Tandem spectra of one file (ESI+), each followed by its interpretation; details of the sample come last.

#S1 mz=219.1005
131.0016   162
131.0853   188 = C10H11+ (C3H4O3 lost)
149.0121   497
155.0294   235
159.0804   254 = C11H11O+ (C2H4O2 lost)
174.0675   228 = C11H10O2+•
177.0069   307
189.0909   999 = C12H13O2+ (CH2O lost)
201.0909   324 = C13H13O2+ (H2O lost)
219.1016   862 = C13H15O3+ (precursor)
ID: The ion is C13H15O3+. Confidence 1.00. tR 248 s.
Structure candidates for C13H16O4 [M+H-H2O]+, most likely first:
COc1cc(C2OCC3COCC32)ccc1O (23%)
COc1cc(C23COCC2COC3)ccc1O (8%)
CC(=O)c1ccc2c(c1)C(O)C(C(C)(C)O)O2 (4%)
something else (65%)

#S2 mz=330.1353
121.0648   51 = C8H9O+
126.0218   47 = C2H8NO3S+
163.1117   335 = C11H15O+ (C4H9NO4S lost)
177.1272   98 = C12H17O+ (C3H7NO4S lost)
179.1429   999 = C12H19O+ (C3H5NO4S lost)
205.1222   359 = C13H17O2+ (C2H7NO3S lost)
288.1259   82 = C13H22NO4S+ (C2H2O lost)
330.1362   67 = C15H24NO5S+ (precursor)
ID: Best ion formula, uncertain: C15H24NO5S+. Confidence 0.76. tR 250 s.
Structure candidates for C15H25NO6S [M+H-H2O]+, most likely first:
CCCCCc1cc(C)c(C(O)CC(=O)NCCS(=O)(=O)O)o1 (in silico) (11%)
something else (89%)

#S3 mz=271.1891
71.0492   134 = C4H7O+
81.0699   101 = C6H9+ (C9H18O4 lost)
95.0855   132 = C7H11+ (C8H16O4 lost)
101.0597   83 = C5H9O2+ (C10H18O2 lost)
109.1012   225 = C8H13+ (C7H14O4 lost)
119.0852   149 = C9H11+ (C6H16O4 lost)
121.1012   999 = C9H13+ (C6H14O4 lost)
133.1010   88 = C10H13+ (C5H14O4 lost)
147.1169   154 = C11H15+ (C4H12O4 lost)
189.1638   566 = C14H21+ (CH6O4 lost)
ID: C15H27O4+; most likely C15H26O4 as [M+H]+. No structure assigned. Confidence 0.92. tR 251 s.

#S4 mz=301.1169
227.1172   77 = C14H15N2O+ (C2H2O3 lost)
240.0898   44
241.0968   749 = C14H13N2O2+ (C2H4O2 lost)
255.1124   999 = C15H15N2O2+ (CH2O2 lost)
283.1073   608 = C16H15N2O3+ (H2O lost)
ID: C16H17N2O4+; most likely C16H16N2O4 as [M+H]+. No structure assigned. Confidence 0.86. tR 251 s.
Structure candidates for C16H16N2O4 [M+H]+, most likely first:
C=CC1=C(C)C(=CC2=C(C)C(=CCC(=O)O)C(=O)N2)NC1=O (in silico) (5%)
C=CC1=C(C)C(=O)NC1=CC1=C(C)C(=CCC(=O)O)C(=O)N1 (in silico) (5%)
something else (90%)

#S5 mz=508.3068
121.1013   98 = C9H13+
126.0219   999 = C2H8NO3S+
135.1171   94 = C10H15+
149.1328   96 = C11H17+
191.1434   87 = C13H19O+
195.0033   120
208.0638   109 = C7H14NO4S+
347.2725   99 = C26H35+ (C2H11NO5S lost)
365.2838   430 = C26H37O+ (C2H9NO4S lost)
383.2924   205
ID: The ion is C28H46NO5S+. Confidence 0.99. tR 251 s.

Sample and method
Sample origin: Ursus arctos
Mass spectrometer: Q Exactive
Study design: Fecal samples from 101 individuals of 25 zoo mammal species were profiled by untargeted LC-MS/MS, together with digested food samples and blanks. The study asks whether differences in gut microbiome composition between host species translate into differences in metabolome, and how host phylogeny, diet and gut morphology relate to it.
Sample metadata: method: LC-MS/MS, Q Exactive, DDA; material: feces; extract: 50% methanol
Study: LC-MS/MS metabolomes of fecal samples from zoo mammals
Tags: Feces
